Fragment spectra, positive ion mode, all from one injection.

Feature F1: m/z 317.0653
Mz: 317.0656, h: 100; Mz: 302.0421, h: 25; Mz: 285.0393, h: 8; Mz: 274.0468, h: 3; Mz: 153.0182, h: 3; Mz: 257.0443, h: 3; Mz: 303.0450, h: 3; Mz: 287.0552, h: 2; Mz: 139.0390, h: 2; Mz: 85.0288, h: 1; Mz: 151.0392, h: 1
[M+H]+, C16H12O7, COc1ccc(-c2oc3cc(O)cc(O)c3c(=O)c2O)cc1O, Tamarixetin [level 2]. Class: Phenylpropanoids and polyketides > Flavonoids. Observed at 2.1 min.
Peak formulas, by exact mass: 139.0390: C7H7O3+ (loss of C9H6O4); 151.0392: C8H7O3+ (loss of C8H6O4); 153.0182: C7H5O4+ (loss of C9H8O3); 257.0443: C14H9O5+ (loss of C2H4O2); 274.0468: C14H10O6+•; 285.0393: C15H9O6+ (loss of CH4O); 302.0421: C15H10O7+•; 317.0656: precursor

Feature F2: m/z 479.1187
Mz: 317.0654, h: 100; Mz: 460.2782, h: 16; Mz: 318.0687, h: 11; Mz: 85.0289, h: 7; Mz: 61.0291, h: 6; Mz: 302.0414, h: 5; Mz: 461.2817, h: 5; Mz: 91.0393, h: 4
Isorhamnetin-3-O-glucoside, C22H22O12, [M+H]+, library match (level 2). SMILES c1cc(O)c(OC)cc1-c1oc2cc(O)cc(O)c2c(=O)c1OC1OC(CO)C(O)C(O)C1O The spectrum does not separate it from Azaleatin 3-O-glucoside (COc1cc(O)cc2oc(-c3ccc(O)c(O)c3)c(OC3OC(CO)C(O)C(O)C3O)c(=O)c12). (Flavonoids). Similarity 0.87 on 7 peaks. Observed at 2.1 min.
Peak formulas, by exact mass: 61.0291: C2H5O2+; 85.0289: C4H5O2+; 317.0654: C16H13O7+ (loss of C6H10O5)

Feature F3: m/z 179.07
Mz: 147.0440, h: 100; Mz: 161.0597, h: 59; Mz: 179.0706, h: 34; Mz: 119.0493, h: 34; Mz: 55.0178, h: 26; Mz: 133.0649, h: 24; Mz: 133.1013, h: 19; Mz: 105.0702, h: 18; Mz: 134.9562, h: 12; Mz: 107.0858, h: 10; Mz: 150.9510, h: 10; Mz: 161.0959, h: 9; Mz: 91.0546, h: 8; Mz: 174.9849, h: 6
Level 2: Coniferyl aldehyde | C10H10O3 | [M+H]+ | COc1cc(C=CC=O)ccc1O. Observed at 2.3 min.
Peak formulas, by exact mass: 55.0178: C3H3O+ (loss of C7H8O2); 91.0546: C7H7+ benzyl/tropylium; 105.0702: C8H9+ (loss of C2H2O3); 119.0493: C8H7O+ (loss of C2H4O2); 133.0649: C9H9O+ (loss of CH2O2); 147.0440: C9H7O2+ coumaroyl acylium; 161.0597: C10H9O2+ (loss of H2O); 179.0706: precursor

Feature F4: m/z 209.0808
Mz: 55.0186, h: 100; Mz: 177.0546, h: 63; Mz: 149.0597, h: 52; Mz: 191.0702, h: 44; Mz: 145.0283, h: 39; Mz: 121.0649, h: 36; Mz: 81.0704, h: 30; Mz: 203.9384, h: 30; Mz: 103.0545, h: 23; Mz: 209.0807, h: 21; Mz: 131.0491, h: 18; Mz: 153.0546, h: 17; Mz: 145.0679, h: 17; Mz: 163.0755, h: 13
C11H12O4, [M+H]+: Sinapaldehyde or an isomer (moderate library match). COc1cc(C=CC=O)cc(OC)c1O. Observed at 2.3 min.
Peak formulas, by exact mass: 55.0186: C3H3O+ (loss of C8H10O3); 103.0545: C8H7+ (loss of C3H6O4); 121.0649: C8H9O+ (loss of C3H4O3); 131.0491: C9H7O+ (loss of C2H6O3); 145.0283: C9H5O2+ (loss of C2H8O2); 149.0597: C9H9O2+ (loss of C2H4O2); 153.0546: C8H9O3+ (loss of C3H4O); 177.0546: C10H9O3+ (loss of CH4O); 191.0702: C11H11O3+ (loss of H2O); 209.0807: precursor

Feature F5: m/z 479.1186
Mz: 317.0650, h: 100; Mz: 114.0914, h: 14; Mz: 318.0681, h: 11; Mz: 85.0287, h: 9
Putatively Isorhamnetin-3-O-glucoside (C22H22O12, [M+H]+): COc1cc(-c2oc3cc(O)cc(O)c3c(=O)c2OC2OC(CO)C(O)C(O)C2O)ccc1O Ambiguous: Rhamnetin 3-galactoside (COc1cc(O)c2c(=O)c(OC3OC(CO)C(O)C(O)C3O)c(-c3ccc(O)c(O)c3)oc2c1) fits too. Belongs to Phenylpropanoids and polyketides / Flavonoids. Observed at 2.8 min.
Peak formulas, by exact mass: 85.0287: C4H5O2+; 317.0650: C16H13O7+ (loss of C6H10O5)

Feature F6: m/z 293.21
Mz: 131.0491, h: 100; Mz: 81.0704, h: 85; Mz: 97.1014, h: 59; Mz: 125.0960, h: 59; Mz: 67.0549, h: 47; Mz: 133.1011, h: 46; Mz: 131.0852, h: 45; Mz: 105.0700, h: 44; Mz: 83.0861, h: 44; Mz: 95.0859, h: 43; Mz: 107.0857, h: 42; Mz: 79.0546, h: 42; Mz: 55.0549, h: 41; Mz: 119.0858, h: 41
The ion is best explained as C18H29O3+. Observed at 3.6 min.
Peak formulas, by exact mass: 55.0549: C4H7+; 67.0549: C5H7+; 79.0546: C6H7+; 81.0704: C6H9+; 83.0861: C6H11+; 95.0859: C7H11+ (loss of C11H18O3); 97.1014: C7H13+ (loss of C11H16O3); 105.0700: C8H9+ (loss of C10H20O3); 107.0857: C8H11+ (loss of C10H18O3); 119.0858: C9H11+ (loss of C9H18O3); 125.0960: C8H13O+ (loss of C10H16O2); 131.0491: C9H7O+ (loss of C9H22O2); 131.0852: C10H11+ (loss of C8H18O3)

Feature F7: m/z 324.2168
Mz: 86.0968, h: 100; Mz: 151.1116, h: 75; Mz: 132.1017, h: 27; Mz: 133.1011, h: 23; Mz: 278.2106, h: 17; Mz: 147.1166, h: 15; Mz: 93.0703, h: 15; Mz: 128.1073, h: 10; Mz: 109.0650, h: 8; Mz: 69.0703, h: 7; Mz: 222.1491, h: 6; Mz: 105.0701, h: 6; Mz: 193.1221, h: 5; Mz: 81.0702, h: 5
Neutral formula C18H29NO4 ([M+H]+); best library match JA-L-Ile, SMILES CC(CC)C(NC(=O)CC1CCC(=O)C1CC=CCC)C(=O)O. Stereochemistry is not determined. Observed at 4.0 min.
Peak formulas, by exact mass: 69.0703: C5H9+; 81.0702: C6H9+; 86.0968: C5H12N+; 93.0703: C7H9+; 105.0701: C8H9+; 109.0650: C7H9O+; 128.1073: C7H14NO+ (loss of C11H16O3); 132.1017: C6H14NO2+ (loss of C12H16O2); 147.1166: C11H15+ (loss of C7H15NO4); 151.1116: C10H15O+ (loss of C8H15NO3); 193.1221: C12H17O2+ (loss of C6H13NO2); 222.1491: C13H20NO2+ (loss of C5H10O2)

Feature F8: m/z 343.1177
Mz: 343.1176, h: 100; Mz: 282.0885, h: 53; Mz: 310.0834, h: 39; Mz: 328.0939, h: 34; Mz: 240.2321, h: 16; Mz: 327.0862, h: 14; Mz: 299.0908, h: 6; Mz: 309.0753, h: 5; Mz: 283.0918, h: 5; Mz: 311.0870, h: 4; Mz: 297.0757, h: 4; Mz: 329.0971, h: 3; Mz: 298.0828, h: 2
C19H18O6, [M+H]+: zapotin or an isomer (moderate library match). COc1cccc(OC)c1-c1cc(=O)c2c(OC)c(OC)ccc2o1 Could also be Tetramethylkaempferol (COc1ccc(-c2oc3cc(OC)cc(OC)c3c(=O)c2OC)cc1). Observed at 4.3 min.
Peak formulas, by exact mass: 282.0885: C17H14O4+•; 297.0757: C17H13O5+ (loss of C2H6O); 299.0908: C17H15O5+ (loss of C2H4O); 309.0753: C18H13O5+ (loss of CH6O); 310.0834: C18H14O5+•; 327.0862: C18H15O6+ (loss of CH4); 328.0939: C18H16O6+•; 343.1176: precursor

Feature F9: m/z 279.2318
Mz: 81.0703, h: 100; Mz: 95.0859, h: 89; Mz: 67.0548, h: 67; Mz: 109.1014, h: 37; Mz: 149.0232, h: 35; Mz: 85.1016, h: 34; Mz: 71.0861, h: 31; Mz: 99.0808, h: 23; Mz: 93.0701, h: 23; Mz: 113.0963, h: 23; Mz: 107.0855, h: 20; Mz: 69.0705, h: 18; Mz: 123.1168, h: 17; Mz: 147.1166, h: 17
C18H32O3, seen as [M+H-H2O]+: FA 18:2;O. Only the carbons, unsaturation and extra oxygens of the chain are known. (fatty acid). Observed at 4.9 min.
Peak formulas, by exact mass: 67.0548: C5H7+; 69.0705: C5H9+; 71.0861: C5H11+; 81.0703: C6H9+ (loss of C12H22O2); 85.1016: C6H13+ (loss of C12H18O2); 93.0701: C7H9+ (loss of C11H22O2); 95.0859: C7H11+ (loss of C11H20O2); 99.0808: C6H11O+ (loss of C12H20O); 107.0855: C8H11+ (loss of C10H20O2); 109.1014: C8H13+ (loss of C10H18O2); 113.0963: C7H13O+ (loss of C11H18O); 123.1168: C9H15+ (loss of C9H16O2); 147.1166: C11H15+ (loss of C7H16O2)

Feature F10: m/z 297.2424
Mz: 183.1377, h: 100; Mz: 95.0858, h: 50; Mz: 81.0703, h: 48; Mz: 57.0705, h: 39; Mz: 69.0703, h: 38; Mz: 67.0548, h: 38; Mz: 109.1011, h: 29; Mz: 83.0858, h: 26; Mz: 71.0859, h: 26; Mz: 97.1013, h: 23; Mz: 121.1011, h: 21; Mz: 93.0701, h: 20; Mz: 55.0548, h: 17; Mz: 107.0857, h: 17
C18H33O3+ fits the precursor and fragments; [M+H]+ of C18H32O3. Structure not assigned. Observed at 6.3 min.
Peak formulas, by exact mass: 55.0548: C4H7+; 57.0705: C4H9+; 67.0548: C5H7+; 69.0703: C5H9+; 71.0859: C5H11+; 81.0703: C6H9+; 83.0858: C6H11+; 93.0701: C7H9+; 95.0858: C7H11+; 97.1013: C7H13+; 107.0857: C8H11+ (loss of C10H22O3); 109.1011: C8H13+ (loss of C10H20O3); 183.1377: C11H19O2+ (loss of C7H14O)

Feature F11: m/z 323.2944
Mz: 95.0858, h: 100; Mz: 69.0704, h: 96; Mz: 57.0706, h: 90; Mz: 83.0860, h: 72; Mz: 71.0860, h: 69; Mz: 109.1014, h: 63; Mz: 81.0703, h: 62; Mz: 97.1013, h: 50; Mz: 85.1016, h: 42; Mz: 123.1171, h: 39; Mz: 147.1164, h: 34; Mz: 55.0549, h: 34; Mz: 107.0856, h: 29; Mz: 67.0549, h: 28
C21H38O2, [M+H]+: FA 20:2 methyl ester or an isomer (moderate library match). Observed at 6.4 min.
Peak formulas, by exact mass: 57.0706: C4H9+; 67.0549: C5H7+; 69.0704: C5H9+; 71.0860: C5H11+; 81.0703: C6H9+; 83.0860: C6H11+; 85.1016: C6H13+; 95.0858: C7H11+; 97.1013: C7H13+; 107.0856: C8H11+; 109.1014: C8H13+; 123.1171: C9H15+; 147.1164: C11H15+ (loss of C10H24O2)

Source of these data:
Sample origin: Euphorbiaceae
MS platform: Q-Exactive Plus
Preparation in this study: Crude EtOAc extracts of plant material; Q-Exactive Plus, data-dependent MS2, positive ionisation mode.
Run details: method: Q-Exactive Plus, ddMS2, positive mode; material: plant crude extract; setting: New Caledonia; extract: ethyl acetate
Dataset: New Caledonian Euphorbiaceae part1
Repository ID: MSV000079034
